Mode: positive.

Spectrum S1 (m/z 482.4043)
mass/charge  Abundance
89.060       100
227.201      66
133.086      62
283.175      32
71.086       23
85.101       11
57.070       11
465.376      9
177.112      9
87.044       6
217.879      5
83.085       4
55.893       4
Likely formula C25H52O7 ([M+NH4]+, ion C25H56NO7+). Likely class: Organooxygen compounds. Confidence 0.91. Elutes at 173 s.
Ranked candidates for C25H52O7 [M+NH4]+: CCCCCCCCCCCCCOCCOCCOCCOCCOCCOCCO: 30%; CC(C)CCCCCCCCCCOCCOCCOCCOCCOCCOCCO: 9%; other: 61%
Annotated peaks: 57.070 = C4H9+; 71.086 = C5H11+; 83.085 = C6H11+; 85.101 = C6H13+; 87.044 = C4H7O2+; 227.201 = C14H27O2+; 283.175 = C12H27O7+; 465.376 = C25H53O7+ (loss of NH3)

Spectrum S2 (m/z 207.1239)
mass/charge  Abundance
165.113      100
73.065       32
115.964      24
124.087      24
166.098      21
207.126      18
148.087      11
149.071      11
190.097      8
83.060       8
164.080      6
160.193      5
The ion is C10H15N4O+. Confidence 0.95. Elutes at 171 s.
Annotated peaks: 73.065 = C4H9O+; 83.060 = C4H7N2+; 124.087 = C6H10N3+ (loss of C4H5NO); 148.087 = C8H10N3+ (loss of C2H5NO); 149.071 = C8H9N2O+ (loss of C2H6N2); 165.113 = C8H13N4+ (loss of C2H2O); 166.098 = C8H12N3O+ (loss of C2H3N); 190.097 = C10H12N3O+ (loss of NH3); 207.126 = C10H15N4O+ precursor

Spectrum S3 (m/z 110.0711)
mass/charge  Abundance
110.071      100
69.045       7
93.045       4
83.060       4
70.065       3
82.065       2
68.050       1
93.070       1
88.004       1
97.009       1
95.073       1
The ion is C5H8N3+. Confidence 1.00. Elutes at 213 s.
Annotated peaks: 68.050 = C4H6N+ (loss of CH2N2); 69.045 = C3H5N2+ (loss of C2H3N); 70.065 = C4H8N+ (loss of CN2); 83.060 = C4H7N2+ (loss of HCN); 93.045 = C5H5N2+ (loss of NH3); 110.071 = C5H8N3+ precursor

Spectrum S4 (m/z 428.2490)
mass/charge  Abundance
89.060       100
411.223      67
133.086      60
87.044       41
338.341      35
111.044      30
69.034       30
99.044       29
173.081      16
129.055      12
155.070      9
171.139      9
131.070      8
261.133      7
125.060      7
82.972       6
Likely formula C18H34O10 ([M+NH4]+, ion C18H38NO10+). Confidence 0.95. Elutes at 184 s.
Annotated peaks: 69.034 = C4H5O+; 87.044 = C4H7O2+; 89.060 = C4H9O2+; 99.044 = C5H7O2+; 111.044 = C6H7O2+; 125.060 = C7H9O2+; 129.055 = C6H9O3+; 131.070 = C6H11O3+; 133.086 = C6H13O3+; 155.070 = C8H11O3+; 171.139 = C10H19O2+; 173.081 = C8H13O4+; 411.223 = C18H35O10+ (loss of NH3)

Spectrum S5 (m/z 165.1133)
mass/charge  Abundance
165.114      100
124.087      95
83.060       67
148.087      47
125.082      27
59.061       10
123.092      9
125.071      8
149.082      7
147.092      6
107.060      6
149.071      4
The ion is C8H13N4+. Confidence 1.00. Elutes at 198 s.
Annotated peaks: 59.061 = C2H7N2+; 83.060 = C4H7N2+ (loss of C4H6N2); 107.060 = C6H7N2+ (loss of C2H6N2); 123.092 = C7H11N2+ (loss of CH2N2); 124.087 = C6H10N3+ (loss of C2H3N); 125.082 = C5H9N4+ (loss of C3H4); 148.087 = C8H10N3+ (loss of NH3); 149.082 = C7H9N4+ (loss of CH4); 165.114 = C8H13N4+ precursor

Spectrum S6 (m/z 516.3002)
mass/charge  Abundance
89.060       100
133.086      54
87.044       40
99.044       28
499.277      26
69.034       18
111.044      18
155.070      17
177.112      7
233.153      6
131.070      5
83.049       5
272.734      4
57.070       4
Best ion formula, uncertain: C22H46NO12+. Confidence 0.69. Elutes at 157 s.
Ranked candidates for C22H42O12 [M+NH4]+: OCCOCCOCCOCCOC1COC2C(OCCOCCOCCOCCO)COC12: 14%; O=C(CCCCC(=O)OCCOCCOCCOCCO)OCCOCCOCCOCCO: 6%; OCCOCCOCCOCCOCCOC1COC2C(OCCOCCOCCO)COC12 (in silico): 3%; other: 77%
Annotated peaks: 57.070 = C4H9+; 69.034 = C4H5O+; 83.049 = C5H7O+; 87.044 = C4H7O2+; 89.060 = C4H9O2+; 99.044 = C5H7O2+; 111.044 = C6H7O2+; 131.070 = C6H11O3+; 133.086 = C6H13O3+; 155.070 = C8H11O3+; 177.112 = C8H17O4+; 233.153 = C15H21O2+; 499.277 = C22H43O12+ (loss of NH3)

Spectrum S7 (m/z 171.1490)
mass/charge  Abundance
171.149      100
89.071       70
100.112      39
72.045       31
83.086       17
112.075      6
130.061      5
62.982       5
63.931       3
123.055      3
Likely formula C9H18N2O ([M+H]+, ion C9H19N2O+). Confidence 0.94. Elutes at 177 s.
Annotated peaks: 72.045 = C3H6NO+ (loss of C6H13N); 83.086 = C6H11+ (loss of C3H8N2O); 89.071 = C3H9N2O+ (loss of C6H10); 100.112 = C6H14N+ (loss of C3H5NO); 112.075 = C6H10NO+ (loss of C3H9N); 171.149 = C9H19N2O+ precursor

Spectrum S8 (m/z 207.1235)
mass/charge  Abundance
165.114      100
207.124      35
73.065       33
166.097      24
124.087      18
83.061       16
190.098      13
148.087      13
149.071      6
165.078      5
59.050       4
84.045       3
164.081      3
The ion is C10H15N4O+. Confidence 0.99. Elutes at 203 s.
Annotated peaks: 59.050 = C3H7O+; 73.065 = C4H9O+; 83.061 = C4H7N2+; 124.087 = C6H10N3+ (loss of C4H5NO); 148.087 = C8H10N3+ (loss of C2H5NO); 149.071 = C8H9N2O+ (loss of C2H6N2); 165.078 = C7H9N4O+ (loss of C3H6); 165.114 = C8H13N4+ (loss of C2H2O); 166.097 = C8H12N3O+ (loss of C2H3N); 190.098 = C10H12N3O+ (loss of NH3); 207.124 = C10H15N4O+ precursor

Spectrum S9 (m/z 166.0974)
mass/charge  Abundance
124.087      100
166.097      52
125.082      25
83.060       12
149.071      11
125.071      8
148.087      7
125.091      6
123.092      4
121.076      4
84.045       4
The ion is C8H12N3O+. Confidence 0.99. Elutes at 174 s.
Annotated peaks: 83.060 = C4H7N2+ (loss of C4H5NO); 123.092 = C7H11N2+ (loss of HNCO); 124.087 = C6H10N3+ (loss of C2H2O); 125.071 = C6H9N2O+ (loss of C2H3N); 148.087 = C8H10N3+ (loss of H2O); 149.071 = C8H9N2O+ (loss of NH3); 166.097 = C8H12N3O+ precursor

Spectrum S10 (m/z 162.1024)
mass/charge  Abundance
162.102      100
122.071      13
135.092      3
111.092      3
Likely formula C9H11N3 ([M+H]+, ion C9H12N3+). Confidence 0.95. Elutes at 171 s.
Annotated peaks: 122.071 = C6H8N3+ (loss of C3H4); 135.092 = C8H11N2+ (loss of HCN); 162.102 = C9H12N3+ precursor

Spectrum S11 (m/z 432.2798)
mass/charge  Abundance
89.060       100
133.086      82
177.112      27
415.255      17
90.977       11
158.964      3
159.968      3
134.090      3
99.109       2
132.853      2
[M+NH4]+ of C18H38O10: Nonaethylene glycol, OCCOCCOCCOCCOCCOCCOCCOCCOCCO, or an isomer much like it. Confidence 0.93. Elutes at 202 s.
Ranked candidates for C18H38O10 [M+NH4]+: Nonaethylene glycol, OCCOCCOCCOCCOCCOCCOCCOCCOCCO: 43%; other: 57%
Annotated peaks: 89.060 = C4H9O2+; 133.086 = C6H13O3+; 177.112 = C8H17O4+; 415.255 = C18H39O10+ (loss of NH3)

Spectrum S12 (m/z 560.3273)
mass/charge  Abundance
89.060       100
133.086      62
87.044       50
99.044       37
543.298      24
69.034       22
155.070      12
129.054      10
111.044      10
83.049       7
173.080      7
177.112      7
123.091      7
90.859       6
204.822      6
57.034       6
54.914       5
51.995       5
Likely formula C24H46O13 ([M+NH4]+, ion C24H50NO13+). Confidence 0.95. Elutes at 170 s.
Annotated peaks: 57.034 = C3H5O+; 69.034 = C4H5O+; 83.049 = C5H7O+; 87.044 = C4H7O2+; 89.060 = C4H9O2+; 99.044 = C5H7O2+; 111.044 = C6H7O2+; 129.054 = C6H9O3+; 133.086 = C6H13O3+; 155.070 = C8H11O3+; 173.080 = C8H13O4+; 177.112 = C8H17O4+; 543.298 = C24H47O13+ (loss of NH3)

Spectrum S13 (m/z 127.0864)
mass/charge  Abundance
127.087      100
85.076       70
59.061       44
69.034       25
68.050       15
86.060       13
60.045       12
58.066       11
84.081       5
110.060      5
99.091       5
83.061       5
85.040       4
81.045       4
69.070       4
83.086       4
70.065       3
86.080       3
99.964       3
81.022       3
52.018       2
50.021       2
The ion is C6H11N2O+. Confidence 1.00. Elutes at 211 s.
Annotated peaks: 58.066 = C3H8N+ (loss of C3H3NO); 59.061 = C2H7N2+ (loss of C4H4O); 60.045 = C2H6NO+ (loss of C4H5N); 68.050 = C4H6N+ (loss of C2H5NO); 69.034 = C4H5O+ (loss of C2H6N2); 69.070 = C5H9+ (loss of CH2N2O); 70.065 = C4H8N+ (loss of C2H3NO); 81.045 = C4H5N2+ (loss of C2H6O); 83.061 = C4H7N2+ (loss of C2H4O); 84.081 = C5H10N+ (loss of HNCO); 85.040 = C3H5N2O+ (loss of C3H6); 85.076 = C4H9N2+ (loss of C2H2O); 86.060 = C4H8NO+ (loss of C2H3N); 99.091 = C5H11N2+ (loss of CO); 110.060 = C6H8NO+ (loss of NH3); 127.087 = C6H11N2O+ precursor

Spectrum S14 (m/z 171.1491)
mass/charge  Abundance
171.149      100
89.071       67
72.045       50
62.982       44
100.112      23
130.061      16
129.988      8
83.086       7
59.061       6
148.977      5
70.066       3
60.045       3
Likely formula C9H18N2O ([M+H]+, ion C9H19N2O+). Confidence 0.94. Elutes at 205 s.
Annotated peaks: 59.061 = C2H7N2+; 60.045 = C2H6NO+; 70.066 = C4H8N+; 72.045 = C3H6NO+ (loss of C6H13N); 83.086 = C6H11+ (loss of C3H8N2O); 89.071 = C3H9N2O+ (loss of C6H10); 100.112 = C6H14N+ (loss of C3H5NO); 171.149 = C9H19N2O+ precursor

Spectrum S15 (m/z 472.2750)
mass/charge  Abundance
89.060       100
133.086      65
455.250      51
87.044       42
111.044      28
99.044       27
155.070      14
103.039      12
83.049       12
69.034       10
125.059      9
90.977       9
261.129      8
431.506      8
Likely formula C20H38O11 ([M+NH4]+, ion C20H42NO11+). Confidence 0.93. Elutes at 189 s.
Ranked candidates for C20H38O11 [M+NH4]+: OCCOCCOCCOCCOC1COC2C(OCCOCCOCCO)COC12 (in silico): 12%; OCCOCCOCCOCCOC=COC=COCCOCCOCCOCCO (in silico): 3%; other: 85%
Annotated peaks: 69.034 = C4H5O+; 83.049 = C5H7O+; 87.044 = C4H7O2+; 89.060 = C4H9O2+; 99.044 = C5H7O2+; 103.039 = C4H7O3+; 111.044 = C6H7O2+; 125.059 = C7H9O2+; 133.086 = C6H13O3+; 155.070 = C8H11O3+; 455.250 = C20H39O11+ (loss of NH3)

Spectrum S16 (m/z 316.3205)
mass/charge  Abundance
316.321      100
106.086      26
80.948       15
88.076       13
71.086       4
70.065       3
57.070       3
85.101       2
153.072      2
The ion is C19H42NO2+. Confidence 0.99. Elutes at 198 s.
Annotated peaks: 57.070 = C4H9+; 71.086 = C5H11+; 85.101 = C6H13+; 316.321 = C19H42NO2+ precursor

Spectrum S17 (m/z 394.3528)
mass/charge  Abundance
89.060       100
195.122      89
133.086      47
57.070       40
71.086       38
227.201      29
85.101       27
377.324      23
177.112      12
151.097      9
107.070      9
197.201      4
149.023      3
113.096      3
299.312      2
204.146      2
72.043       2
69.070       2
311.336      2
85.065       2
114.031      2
Likely formula C21H44O5 ([M+NH4]+, ion C21H48NO5+). Confidence 0.97. Elutes at 156 s.
Ranked candidates for C21H44O5 [M+NH4]+: 2-[2-[2-(2-tridecoxyethoxy)ethoxy]ethoxy]ethanol, CCCCCCCCCCCCCOCCOCCOCCOCCO: 30%; 2-[2-[2-[2-(11-methyldodecoxy)ethoxy]ethoxy]ethoxy]ethanol, CC(C)CCCCCCCCCCOCCOCCOCCOCCO: 5%; other: 65%
Annotated peaks: 57.070 = C4H9+; 71.086 = C5H11+; 85.101 = C6H13+; 107.070 = C4H11O3+; 151.097 = C6H15O4+; 195.122 = C8H19O5+; 377.324 = C21H45O5+ (loss of NH3)

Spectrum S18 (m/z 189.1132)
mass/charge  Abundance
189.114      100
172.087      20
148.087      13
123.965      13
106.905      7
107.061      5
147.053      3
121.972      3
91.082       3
The ion is C10H13N4+. This ion alone may not settle the call. Confidence 0.96. Elutes at 207 s.
Annotated peaks: 107.061 = C6H7N2+ (loss of C4H6N2); 148.087 = C8H10N3+ (loss of C2H3N); 172.087 = C10H10N3+ (loss of NH3); 189.114 = C10H13N4+ precursor

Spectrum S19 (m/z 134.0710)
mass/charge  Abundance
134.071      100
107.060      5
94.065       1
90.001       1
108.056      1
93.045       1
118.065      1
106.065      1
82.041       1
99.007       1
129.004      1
Likely formula C7H7N3 ([M+H]+, ion C7H8N3+). Confidence 0.94. Elutes at 214 s.
Ranked candidates for C7H7N3 [M+H]+: 6-Aminoindazole, Nc1ccc2cn[nH]c2c1: 13%; 1H-indazol-5-amine, Nc1ccc2[nH]ncc2c1: 4%; other: 83%
Annotated peaks: 82.041 = C3H4N3+ (loss of C4H4); 93.045 = C5H5N2+ (loss of C2H3N); 94.065 = C6H8N+ (loss of CN2); 107.060 = C6H7N2+ (loss of HCN); 108.056 = C5H6N3+ (loss of C2H2); 134.071 = C7H8N3+ precursor

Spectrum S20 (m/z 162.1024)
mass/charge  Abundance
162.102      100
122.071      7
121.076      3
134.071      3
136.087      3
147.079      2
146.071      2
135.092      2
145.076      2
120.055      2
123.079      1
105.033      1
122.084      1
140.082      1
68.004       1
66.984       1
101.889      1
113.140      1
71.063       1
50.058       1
The ion is C9H12N3+. Confidence 1.00. Elutes at 202 s.
Annotated peaks: 105.033 = C5H3N3+•; 120.055 = C6H6N3+ (loss of C3H6); 121.076 = C7H9N2+ (loss of C2H3N); 122.071 = C6H8N3+ (loss of C3H4); 122.084 = C7H10N2+•; 123.079 = C6H9N3+•; 134.071 = C7H8N3+ (loss of C2H4); 135.092 = C8H11N2+ (loss of HCN); 136.087 = C7H10N3+ (loss of C2H2); 145.076 = C9H9N2+ (loss of NH3); 146.071 = C8H8N3+ (loss of CH4); 147.079 = C8H9N3+•; 162.102 = C9H12N3+ precursor

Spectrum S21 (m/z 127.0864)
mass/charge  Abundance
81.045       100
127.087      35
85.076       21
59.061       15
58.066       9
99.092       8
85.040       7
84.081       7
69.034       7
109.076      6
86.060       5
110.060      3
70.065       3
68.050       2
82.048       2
Likely formula C6H10N2O ([M+H]+, ion C6H11N2O+). Confidence 0.75. Elutes at 179 s.
Annotated peaks: 58.066 = C3H8N+ (loss of C3H3NO); 59.061 = C2H7N2+ (loss of C4H4O); 69.034 = C4H5O+ (loss of C2H6N2); 81.045 = C4H5N2+ (loss of C2H6O); 84.081 = C5H10N+ (loss of HNCO); 85.040 = C3H5N2O+ (loss of C3H6); 85.076 = C4H9N2+ (loss of C2H2O); 86.060 = C4H8NO+ (loss of C2H3N); 99.092 = C5H11N2+ (loss of CO); 109.076 = C6H9N2+ (loss of H2O); 127.087 = C6H11N2O+ precursor

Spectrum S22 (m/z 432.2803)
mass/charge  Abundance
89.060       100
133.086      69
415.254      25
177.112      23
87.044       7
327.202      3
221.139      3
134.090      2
[M+NH4]+ of C18H38O10: Nonaethylene glycol, OCCOCCOCCOCCOCCOCCOCCOCCOCCO, or an isomer much like it. Confidence 0.94. Elutes at 170 s.
Ranked candidates for C18H38O10 [M+NH4]+: Nonaethylene glycol, OCCOCCOCCOCCOCCOCCOCCOCCOCCO: 44%; other: 56%
Annotated peaks: 87.044 = C4H7O2+; 89.060 = C4H9O2+; 133.086 = C6H13O3+; 177.112 = C8H17O4+; 415.254 = C18H39O10+ (loss of NH3)

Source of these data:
Mass spectrometer: Q Exactive
Study design: NIST SRM 1950 human serum was extracted and serially diluted to benchmark feature-based molecular networking. Dilution factors were run in triplicate with control samples, blanks, QCs and washes.
Run type: blank
Method: C18 Polar column, Q Exactive, LC-MS/MS
Data set: NIST 1950 Serum SRM serial dilution analyzed with Feature Based Molecular Networking
MassIVE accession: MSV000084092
